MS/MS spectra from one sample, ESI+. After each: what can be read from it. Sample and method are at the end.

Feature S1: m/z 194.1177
strong (>30%): 135.0442 [C8H7O2+ (loss of C3H9N)] 194.1176 [precursor]
medium (5-30%): 176.1071 [C11H14NO+ (loss of H2O)]
weak (<5%): 79.0546 [C6H7+ (loss of C5H9NO2)] 95.0494 107.0492 [C7H7O+ (loss of C4H9NO)] 111.9684 134.0966 [C9H12N+ (loss of C2H4O2)] 136.1122 148.0757 [C9H10NO+ (loss of C2H6O)] 148.1122 [C10H14N+ (loss of CH2O2)] 153.0549 176.0710 177.1023
What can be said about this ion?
Composition C11H16NO2+; not identified further. Elutes at 96 s.
Possible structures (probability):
  isoproterenol, CC(C)NCC(O)c1ccc(O)c(O)c1 as [M+H-H2O]+, p=0.14
  2-phenyl-2-(propan-2-ylamino)acetic acid, CC(C)NC(C(=O)O)c1ccccc1 as [M+H]+, p=0.06
  (4-carboxyphenyl)methyl-trimethylazanium, C[N+](C)(C)Cc1ccc(C(=O)O)cc1 as [M]+, p=0.05
  2-phenyl-2-(propylamino)acetic acid, CCCNC(C(=O)O)c1ccccc1 as [M+H]+, p=0.04
  not listed, p=0.71

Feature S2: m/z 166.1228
strong (>30%): 120.0809 [C8H10N+ (loss of C2H6O)] 148.1122 [C10H14N+ (loss of H2O)] 166.1228 [precursor]
medium (5-30%): 148.0758
weak (<5%): 103.0543 105.0699 108.0445 [C6H6NO+ (loss of C4H10)] 108.0809 122.0966 [C8H12N+ (loss of C2H4O)] 124.0760 [C7H10NO+ (loss of C3H6)] 133.0887 134.0966 [C9H12N+ (loss of CH4O)] 138.0915 [C8H12NO+ (loss of C2H4)] 142.9672
What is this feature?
Composition C10H16NO+; not identified further. Elutes at 81 s.

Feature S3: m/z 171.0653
strong (>30%): 79.0545 [C6H7+ (loss of C2H4O4)] 83.0493 [C5H7O+ (loss of C3H4O3)] 97.0649 [C6H9O+ (loss of C2H2O3)] 111.0442 [C6H7O2+ (loss of C2H4O2)] 125.0598 [C7H9O2+ (loss of CH2O2)] 135.0441 [C8H7O2+ (loss of 2 H2O)] 153.0548 [C8H9O3+ (loss of H2O)]
medium (5-30%): 81.0701 [C6H9+ (loss of C2H2O4)] 95.0492 [C6H7O+ (loss of C2H4O3)] 107.0492 [C7H7O+ (loss of CH2O2 + H2O)] 109.0649 [C7H9O+ (loss of CH2O3)] 111.0804 143.0704 [C7H11O3+ (loss of CO)] 171.0653 [precursor]
What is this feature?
Composition C8H11O4+; not identified further. Elutes at 103 s.

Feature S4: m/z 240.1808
strong (>30%): 89.0599 [C4H9O2+ (loss of C6H17NO3)] 195.1229 [C8H19O5+ (loss of C2H7N)]
medium (5-30%): 133.0860 154.0865 177.1124 [C8H17O4+ (loss of C2H9NO)]
weak (<5%): 87.0442 [C4H7O2+ (loss of C6H19NO3)] 107.0703 [C4H11O3+ (loss of C6H15NO2)] 126.0914 136.0760 151.0967 [C6H15O4+ (loss of C4H11NO)] 154.1228 166.1227 208.1335 222.1492
What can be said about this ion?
Ion C10H26NO5+, likely [M+NH4]+ of C10H22O5; structure open. Likely class: Organooxygen compounds. Elutes at 88 s.
Possible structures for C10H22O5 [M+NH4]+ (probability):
  3,6,9,12-Tetraoxatetradecan-1-ol, CCOCCOCCOCCOCCO, p=0.43
  not listed, p=0.57

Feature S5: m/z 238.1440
strong (>30%): 238.1439 [precursor]
medium (5-30%): 178.1227 [C11H16NO+ (loss of C2H4O2)] 220.0972 220.1328 [C13H18NO2+ (loss of H2O)]
weak (<5%): 88.0758 [C4H10NO+ (loss of C9H10O2)] 89.0599 120.0810 [C8H10N+ (loss of C5H10O3)] 134.0965 [C9H12N+ (loss of C4H8O3)] 180.1020 [C10H14NO2+ (loss of C3H6O)] 189.0432 192.1021 [C11H14NO2+ (loss of C2H6O)] 195.1228 203.0553 215.0223
Which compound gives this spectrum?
Composition C13H20NO3+; not identified further. Elutes at 101 s.

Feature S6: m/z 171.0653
strong (>30%): 97.0649 [C6H9O+ (loss of C2H2O3)] 111.0442 [C6H7O2+ (loss of C2H4O2)] 125.0598 [C7H9O2+ (loss of CH2O2)] 135.0441 [C8H7O2+ (loss of 2 H2O)] 153.0548 [C8H9O3+ (loss of H2O)]
medium (5-30%): 79.0545 [C6H7+ (loss of C2H4O4)] 81.0701 [C6H9+ (loss of C2H2O4)] 83.0493 [C5H7O+ (loss of C3H4O3)] 93.0336 [C6H5O+ (loss of C2H6O3)] 107.0492 [C7H7O+ (loss of CH2O2 + H2O)] 109.0649 [C7H9O+ (loss of CH2O3)] 129.1023 143.0704 171.0653 [precursor]
Best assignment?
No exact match. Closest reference: Hydroxyphenyllactic acid, O=C(O)C(O)Cc1ccc(O)cc1 ([M+H]+ 183.0652), shifted by -12.0000 (-C). Formula C8H10O4, [M+H]+. The link is tentative. Elutes at 97 s.

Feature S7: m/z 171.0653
strong (>30%): 111.0442 [C6H7O2+ (loss of C2H4O2)] 125.0599 [C7H9O2+ (loss of CH2O2)] 153.0548 [C8H9O3+ (loss of H2O)]
medium (5-30%): 79.0545 [C6H7+ (loss of C2H4O4)] 81.0701 [C6H9+ (loss of C2H2O4)] 83.0494 [C5H7O+ (loss of C3H4O3)] 95.0493 [C6H7O+ (loss of C2H4O3)] 97.0649 [C6H9O+ (loss of C2H2O3)] 107.0492 [C7H7O+ (loss of CH2O2 + H2O)] 109.0649 [C7H9O+ (loss of CH2O3)] 135.0442 [C8H7O2+ (loss of 2 H2O)] 143.0704 148.0187 171.0652 [precursor]
Best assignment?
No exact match. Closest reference: Hydroxyphenyllactic acid, O=C(O)C(O)Cc1ccc(O)cc1 ([M+H]+ 183.0652), shifted by -12.0000 (-C). Likely C8H10O4, observed as [M+H]+. The formula is firmer than the structure. Elutes at 84 s.

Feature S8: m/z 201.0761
strong (>30%): 86.0602 95.0493 [C6H7O+ (loss of C3H6O4)] 109.0650 [C7H9O+ (loss of C2H4O4)] 137.0599 [C8H9O2+ (loss of CH2O2 + H2O)] 141.0548 [C7H9O3+ (loss of C2H4O2)] 155.0705 [C8H11O3+ (loss of CH2O2)] 183.0656 [C9H11O4+ (loss of H2O)] 201.0748 [precursor]
medium (5-30%): 85.0286 [C4H5O2+ (loss of C5H8O3)] 88.0759 99.0443 [C5H7O2+ (loss of C4H6O3)] 113.0599 [C6H9O2+ (loss of C3H4O3)] 165.0547 [C9H9O3+ (loss of 2 H2O)] 173.1287
Which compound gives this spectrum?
Composition C9H13O5+; not identified further. Elutes at 86 s.

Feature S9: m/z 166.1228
strong (>30%): 120.0809 [C8H10N+ (loss of C2H6O)] 148.1122 [C10H14N+ (loss of H2O)] 166.1228 [precursor]
weak (<5%): 103.0543 105.0700 107.0493 108.0445 [C6H6NO+ (loss of C4H10)] 122.0965 [C8H12N+ (loss of C2H4O)] 124.0758 [C7H10NO+ (loss of C3H6)] 132.0257 133.0887 134.0966 [C9H12N+ (loss of CH4O)] 138.0914 [C8H12NO+ (loss of C2H4)] 148.0758
Annotation?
Composition C10H16NO+; not identified further. Elutes at 87 s.

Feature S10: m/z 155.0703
strong (>30%): 81.0701 [C6H9+ (loss of C2H2O3)] 85.0650 [C5H9O+ (loss of C3H2O2)] 93.0700 [C7H9+ (loss of CH2O3)] 95.0492 [C6H7O+ (loss of C2H4O2)] 109.0649 [C7H9O+ (loss of CH2O2)] 109.1013 113.9638 127.0755 [C7H11O2+ (loss of CO)] 131.9743 155.0705 [precursor]
medium (5-30%): 90.9478 95.0856 137.0598 [C8H9O2+ (loss of H2O)] 137.0962
What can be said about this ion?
Composition C8H11O3+; not identified further. Elutes at 104 s.

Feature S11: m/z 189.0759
strong (>30%): 111.0442 [C6H7O2+ (loss of C2H6O3)] 125.0599 [C7H9O2+ (loss of CH2O2 + H2O)] 135.0442 [C8H7O2+ (loss of 3 H2O)] 153.0548 [C8H9O3+ (loss of 2 H2O)]
medium (5-30%): 79.0545 [C6H7+ (loss of C2H6O5)] 81.0701 [C6H9+ (loss of C2H4O5)] 83.0494 [C5H7O+ (loss of C3H6O4)] 97.0649 [C6H9O+ (loss of C2H4O4)] 107.0493 [C7H7O+ (loss of CH6O4)] 115.0392 [C5H7O3+ (loss of C3H6O2)] 129.0547 [C6H9O3+ (loss of C2H4O2)] 131.0687 143.0704 [C7H11O3+ (loss of CH2O2)] 171.0655 [C8H11O4+ (loss of H2O)]
Annotation?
Composition C8H13O5+; not identified further. Elutes at 93 s.

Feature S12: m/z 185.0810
strong (>30%): 84.9599 93.0700 [C7H9+ (loss of C2H4O4)] 95.0492 [C6H7O+ (loss of C3H6O3)] 97.0649 [C6H9O+ (loss of C3H4O3)] 121.0649 [C8H9O+ (loss of CH2O2 + H2O)] 125.0598 [C7H9O2+ (loss of C2H4O2)] 139.0755 [C8H11O2+ (loss of CH2O2)] 167.0705 [C9H11O3+ (loss of H2O)]
medium (5-30%): 81.0338 [C5H5O+ (loss of C4H8O3)] 83.0494 [C5H7O+ (loss of C4H6O3)] 111.0442 [C6H7O2+ (loss of C3H6O2)] 111.0805 [C7H11O+ (loss of C2H2O3)] 149.0599 [C9H9O2+ (loss of 2 H2O)] 185.0807 [precursor]
Annotation?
Composition C9H13O4+; not identified further. Elutes at 102 s.

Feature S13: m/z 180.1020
strong (>30%): 180.1021 [precursor]
medium (5-30%): 97.9914 116.0022 120.0809 [C8H10N+ (loss of C2H4O2)] 122.0965 [C8H12N+ (loss of C2H2O2)] 134.0602 [C8H8NO+ (loss of C2H6O)] 134.0966 [C9H12N+ (loss of CH2O2)] 162.0549 162.0915 [C10H12NO+ (loss of H2O)]
weak (<5%): 122.0602 [C7H8NO+ (loss of C3H6O)] 125.0178 138.0915 [C8H12NO+ (loss of C2H2O)] 148.0759 [C9H10NO+ (loss of CH4O)] 162.1279
Best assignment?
Composition C10H14NO2+; not identified further. Elutes at 98 s.

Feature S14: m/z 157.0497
strong (>30%): 97.0285 [C5H5O2+ (loss of C2H4O2)] 111.0442 [C6H7O2+ (loss of CH2O2)]
medium (5-30%): 83.0493 [C5H7O+ (loss of C2H2O3)] 93.0700 97.0649 99.0441 [C5H7O2+ (loss of C2H2O2)] 111.0805 121.0285 [C7H5O2+ (loss of 2 H2O)] 129.0547 [C6H9O3+ (loss of CO)] 139.0391 [C7H7O3+ (loss of H2O)] 139.0754 157.0498 [precursor]
weak (<5%): 93.0335 [C6H5O+ (loss of CH2O2 + H2O)] 95.0492 [C6H7O+ (loss of CH2O3)]
Which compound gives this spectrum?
Ion C7H9O4+, likely [M+H]+ of C7H8O4; structure open. Elutes at 103 s.

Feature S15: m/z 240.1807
strong (>30%): 89.0598 [C4H9O2+ (loss of C6H17NO3)] 133.0860 195.1229 [C8H19O5+ (loss of C2H7N)]
medium (5-30%): 151.0967 [C6H15O4+ (loss of C4H11NO)] 154.0864 177.1124 [C8H17O4+ (loss of C2H9NO)]
weak (<5%): 87.0443 107.0704 [C4H11O3+ (loss of C6H15NO2)] 126.0914 136.0758 154.1227 [C9H16NO+ (loss of CH10O4)] 208.1334 222.1133 222.1490
What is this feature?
Ion C10H26NO5+, likely [M+NH4]+ of C10H22O5; structure open. Likely class: Organooxygen compounds. Elutes at 82 s.
Possible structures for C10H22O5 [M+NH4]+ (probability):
  3,6,9,12-Tetraoxatetradecan-1-ol, CCOCCOCCOCCOCCO, p=0.43
  not listed, p=0.57

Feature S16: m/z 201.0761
strong (>30%): 86.0602 95.0493 [C6H7O+ (loss of C3H6O4)] 109.0650 [C7H9O+ (loss of C2H4O4)] 137.0599 [C8H9O2+ (loss of CH2O2 + H2O)] 141.0548 [C7H9O3+ (loss of C2H4O2)] 155.0705 [C8H11O3+ (loss of CH2O2)] 173.1287 183.0656 [C9H11O4+ (loss of H2O)] 201.0746 [precursor]
medium (5-30%): 85.0286 [C4H5O2+ (loss of C5H8O3)] 88.0759 99.0442 [C5H7O2+ (loss of C4H6O3)] 113.0598 [C6H9O2+ (loss of C3H4O3)] 165.0549 [C9H9O3+ (loss of 2 H2O)]
What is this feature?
Composition C9H13O5+; not identified further. Elutes at 94 s.

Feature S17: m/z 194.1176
strong (>30%): 135.0442 [C8H7O2+ (loss of C3H9N)] 194.1176 [precursor]
medium (5-30%): 176.1071 [C11H14NO+ (loss of H2O)]
weak (<5%): 79.0545 95.0493 107.0493 [C7H7O+ (loss of C4H9NO)] 134.0965 [C9H12N+ (loss of C2H4O2)] 136.1121 [C9H14N+ (loss of C2H2O2)] 148.0760 [C9H10NO+ (loss of C2H6O)] 148.1121 [C10H14N+ (loss of CH2O2)] 149.1076 153.0549 176.0705 177.1023
Best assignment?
Ion C11H16NO2+, likely [M+H]+ of C11H15NO2; structure open. Elutes at 103 s.
Possible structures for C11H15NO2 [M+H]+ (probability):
  2-phenyl-2-(propylamino)acetic acid, CCCNC(C(=O)O)c1ccccc1, p=0.13
  2-phenyl-2-(trimethylazaniumyl)acetate, C[N+](C)(C)C(C(=O)[O-])c1ccccc1, p=0.07
  not listed, p=0.80

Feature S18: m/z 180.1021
strong (>30%): 180.1021 [precursor]
medium (5-30%): 97.9914 116.0020 120.0809 [C8H10N+ (loss of C2H4O2)] 122.0965 [C8H12N+ (loss of C2H2O2)] 134.0966 [C9H12N+ (loss of CH2O2)] 136.0760 [C8H10NO+ (loss of C2H4O)] 162.0915 [C10H12NO+ (loss of H2O)]
weak (<5%): 101.0599 [C5H9O2+ (loss of C5H5N)] 108.0808 [C7H10N+ (loss of C3H4O2)] 134.0601 [C8H8NO+ (loss of C2H6O)] 148.0757 [C9H10NO+ (loss of CH4O)] 162.0553 162.1280
Annotation?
Composition C10H14NO2+; not identified further. Elutes at 86 s.

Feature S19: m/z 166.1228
strong (>30%): 120.0809 [C8H10N+ (loss of C2H6O)] 148.1122 [C10H14N+ (loss of H2O)] 166.1228 [precursor]
weak (<5%): 103.0543 [C8H7+ (loss of C2H9NO)] 105.0701 107.0493 108.0809 122.0966 [C8H12N+ (loss of C2H4O)] 124.0758 [C7H10NO+ (loss of C3H6)] 131.0493 133.0887 134.0966 [C9H12N+ (loss of CH4O)] 138.0914 [C8H12NO+ (loss of C2H4)] 148.0758
Which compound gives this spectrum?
Composition C10H16NO+; not identified further. Elutes at 93 s.

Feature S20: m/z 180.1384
strong (>30%): 120.0809 [C8H10N+ (loss of C3H8O)] 180.1382 [precursor]
medium (5-30%): 97.9915 116.0020 122.0966 [C8H12N+ (loss of C3H6O)] 134.0602 134.0965 [C9H12N+ (loss of C2H6O)] 162.0552 162.0915 162.1279 [C11H16N+ (loss of H2O)]
weak (<5%): 125.0180 138.0915 [C8H12NO+ (loss of C3H6)] 148.0759 148.1121 [C10H14N+ (loss of CH4O)]
Best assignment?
Composition C11H18NO+; not identified further. Elutes at 99 s.

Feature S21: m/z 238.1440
strong (>30%): 238.1441 [precursor]
medium (5-30%): 88.0759 [C4H10NO+ (loss of C9H10O2)] 178.1229 [C11H16NO+ (loss of C2H4O2)] 180.1020 [C10H14NO2+ (loss of C3H6O)]
weak (<5%): 99.0439 [C5H7O2+ (loss of C8H13NO)] 120.0808 [C8H10N+ (loss of C5H10O3)] 134.0966 [C9H12N+ (loss of C4H8O3)] 162.0921 [C10H12NO+ (loss of C3H8O2)] 166.0863 [C9H12NO2+ (loss of C4H8O)] 192.1019 [C11H14NO2+ (loss of C2H6O)] 203.0554 215.0235 220.0968 220.1325 [C13H18NO2+ (loss of H2O)]
Best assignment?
Composition C13H20NO3+; not identified further. Elutes at 83 s.

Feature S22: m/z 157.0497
strong (>30%): 97.0286 [C5H5O2+ (loss of C2H4O2)] 111.0442 [C6H7O2+ (loss of CH2O2)] 139.0391 [C7H7O3+ (loss of H2O)]
medium (5-30%): 83.0494 [C5H7O+ (loss of C2H2O3)] 93.0700 97.0649 111.0806 121.0286 [C7H5O2+ (loss of 2 H2O)] 129.0548 [C6H9O3+ (loss of CO)] 139.0754 157.0498 [precursor]
weak (<5%): 93.0336 [C6H5O+ (loss of CH2O2 + H2O)] 95.0492 [C6H7O+ (loss of CH2O3)] 115.9642
Best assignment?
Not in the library, but it fragments like Terrein (CC=CC1=CC(=O)C(O)C1O) offset by +1.9793 = +O -CH2. Likely C7H8O4, observed as [M+H]+. The scaffold is a hypothesis. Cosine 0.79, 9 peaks. Elutes at 85 s.

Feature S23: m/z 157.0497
strong (>30%): 97.0285 [C5H5O2+ (loss of C2H4O2)] 111.0442 [C6H7O2+ (loss of CH2O2)]
medium (5-30%): 83.0494 [C5H7O+ (loss of C2H2O3)] 93.0700 97.0649 111.0805 121.0285 [C7H5O2+ (loss of 2 H2O)] 129.0548 [C6H9O3+ (loss of CO)] 139.0391 [C7H7O3+ (loss of H2O)] 139.0754 157.0498 [precursor]
weak (<5%): 93.0336 [C6H5O+ (loss of CH2O2 + H2O)] 95.0492 [C6H7O+ (loss of CH2O3)] 115.9642
Annotation?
Level 3: related to the [M+H]+ ion of Terrein, CC=CC1=CC(=O)C(O)C1O, with +O -CH2 (+1.9793 Da). That gives C7H8O4 ([M+H]+). The formula is firmer than the structure. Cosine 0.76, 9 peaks. Elutes at 91 s.

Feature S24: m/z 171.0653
strong (>30%): 111.0441 [C6H7O2+ (loss of C2H4O2)] 125.0598 [C7H9O2+ (loss of CH2O2)] 153.0547 [C8H9O3+ (loss of H2O)]
medium (5-30%): 79.0545 [C6H7+ (loss of C2H4O4)] 81.0701 [C6H9+ (loss of C2H2O4)] 83.0493 [C5H7O+ (loss of C3H4O3)] 95.0492 [C6H7O+ (loss of C2H4O3)] 97.0649 [C6H9O+ (loss of C2H2O3)] 107.0492 [C7H7O+ (loss of CH2O2 + H2O)] 109.0649 [C7H9O+ (loss of CH2O3)] 135.0441 [C8H7O2+ (loss of 2 H2O)] 143.0704 148.0186 171.0652 [precursor]
What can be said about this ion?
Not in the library, but it fragments like Hydroxyphenyllactic acid (O=C(O)C(O)Cc1ccc(O)cc1) offset by -12.0000 = -C. So [M+H]+ of C8H10O4. The link is tentative. Elutes at 91 s.

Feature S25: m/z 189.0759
strong (>30%): 125.0599 [C7H9O2+ (loss of CH2O2 + H2O)] 135.0442 [C8H7O2+ (loss of 3 H2O)] 153.0548 [C8H9O3+ (loss of 2 H2O)]
medium (5-30%): 79.0545 [C6H7+ (loss of C2H6O5)] 81.0701 [C6H9+ (loss of C2H4O5)] 83.0494 [C5H7O+ (loss of C3H6O4)] 97.0649 [C6H9O+ (loss of C2H4O4)] 107.0493 [C7H7O+ (loss of CH6O4)] 111.0442 [C6H7O2+ (loss of C2H6O3)] 115.0392 [C5H7O3+ (loss of C3H6O2)] 129.0548 [C6H9O3+ (loss of C2H4O2)] 131.0687 143.0703 [C7H11O3+ (loss of CH2O2)] 171.0655 [C8H11O4+ (loss of H2O)]
Identity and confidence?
Composition C8H13O5+; not identified further. Elutes at 100 s.

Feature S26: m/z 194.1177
strong (>30%): 135.0442 [C8H7O2+ (loss of C3H9N)] 194.1176 [precursor]
medium (5-30%): 176.1070 [C11H14NO+ (loss of H2O)]
weak (<5%): 79.0544 88.0759 [C4H10NO+ (loss of C7H6O)] 107.0493 [C7H7O+ (loss of C4H9NO)] 134.0965 [C9H12N+ (loss of C2H4O2)] 148.0756 [C9H10NO+ (loss of C2H6O)] 148.1122 [C10H14N+ (loss of CH2O2)] 150.0915 [C9H12NO+ (loss of C2H4O)] 153.0547 176.0342 176.0704 177.1026
What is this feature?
Ion C11H16NO2+, likely [M+H]+ of C11H15NO2; structure open. Elutes at 90 s.
Possible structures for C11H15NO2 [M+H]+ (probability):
  2-phenyl-2-(propylamino)acetic acid, CCCNC(C(=O)O)c1ccccc1, p=0.13
  2-phenyl-2-(trimethylazaniumyl)acetate, C[N+](C)(C)C(C(=O)[O-])c1ccccc1, p=0.07
  not listed, p=0.80

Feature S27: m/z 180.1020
strong (>30%): 162.0915 [C10H12NO+ (loss of H2O)] 180.1021 [precursor]
medium (5-30%): 97.9915 116.0020 120.0809 [C8H10N+ (loss of C2H4O2)] 122.0965 [C8H12N+ (loss of C2H2O2)] 134.0965 [C9H12N+ (loss of CH2O2)] 136.0758 [C8H10NO+ (loss of C2H4O)]
weak (<5%): 108.0809 [C7H10N+ (loss of C3H4O2)] 125.0181 134.0601 [C8H8NO+ (loss of C2H6O)] 138.0916 [C8H12NO+ (loss of C2H2O)] 162.0555 162.1278
Which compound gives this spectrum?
Composition C10H14NO2+; not identified further. Elutes at 80 s.

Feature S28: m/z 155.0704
strong (>30%): 81.0701 [C6H9+ (loss of C2H2O3)] 85.0650 [C5H9O+ (loss of C3H2O2)] 93.0700 [C7H9+ (loss of CH2O3)] 95.0492 [C6H7O+ (loss of C2H4O2)] 109.0649 [C7H9O+ (loss of CH2O2)] 113.9638 127.0755 [C7H11O2+ (loss of CO)] 131.9744 155.0705 [precursor]
medium (5-30%): 90.9478 95.0856 109.1013 132.0257 137.0599 [C8H9O2+ (loss of H2O)]
Identity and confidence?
Composition C8H11O3+; not identified further. Elutes at 97 s.

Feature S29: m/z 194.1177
strong (>30%): 135.0442 [C8H7O2+ (loss of C3H9N)] 194.1177 [precursor]
medium (5-30%): 176.1070 [C11H14NO+ (loss of H2O)]
weak (<5%): 88.0759 [C4H10NO+ (loss of C7H6O)] 95.0857 [C7H11+ (loss of C4H5NO2)] 107.0493 [C7H7O+ (loss of C4H9NO)] 134.0966 [C9H12N+ (loss of C2H4O2)] 148.0755 [C9H10NO+ (loss of C2H6O)] 148.1121 [C10H14N+ (loss of CH2O2)] 150.0916 [C9H12NO+ (loss of C2H4O)] 152.0710 153.0547 176.0701 177.1026
Best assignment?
Ion C11H16NO2+, likely [M+H]+ of C11H15NO2; structure open. Elutes at 84 s.
Possible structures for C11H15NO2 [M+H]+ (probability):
  2-phenyl-2-(propylamino)acetic acid, CCCNC(C(=O)O)c1ccccc1, p=0.13
  2-phenyl-2-(trimethylazaniumyl)acetate, C[N+](C)(C)C(C(=O)[O-])c1ccccc1, p=0.07
  not listed, p=0.80

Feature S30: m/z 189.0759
strong (>30%): 111.0442 [C6H7O2+ (loss of C2H6O3)] 125.0599 [C7H9O2+ (loss of CH2O2 + H2O)] 135.0442 [C8H7O2+ (loss of 3 H2O)] 153.0549 [C8H9O3+ (loss of 2 H2O)] 171.0655 [C8H11O4+ (loss of H2O)]
medium (5-30%): 79.0545 [C6H7+ (loss of C2H6O5)] 81.0702 [C6H9+ (loss of C2H4O5)] 83.0494 [C5H7O+ (loss of C3H6O4)] 97.0650 [C6H9O+ (loss of C2H4O4)] 99.0442 [C5H7O2+ (loss of C3H6O3)] 107.0494 [C7H7O+ (loss of CH6O4)] 129.0547 [C6H9O3+ (loss of C2H4O2)] 131.0688 143.0704 [C7H11O3+ (loss of CH2O2)]
Annotation?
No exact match. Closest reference: Quinic acid, O=C(O)C1(O)CC(O)C(O)C(O)C1 ([M+H-H2O]+ 175.0601), shifted by +14.0157 (+CH2). That gives C8H13O5+. The scaffold is a hypothesis. Elutes at 86 s.

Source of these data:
Source given for the study: environmental samples
Mass spectrometer: Q Exactive
Material: aerosol filter extract
Dataset: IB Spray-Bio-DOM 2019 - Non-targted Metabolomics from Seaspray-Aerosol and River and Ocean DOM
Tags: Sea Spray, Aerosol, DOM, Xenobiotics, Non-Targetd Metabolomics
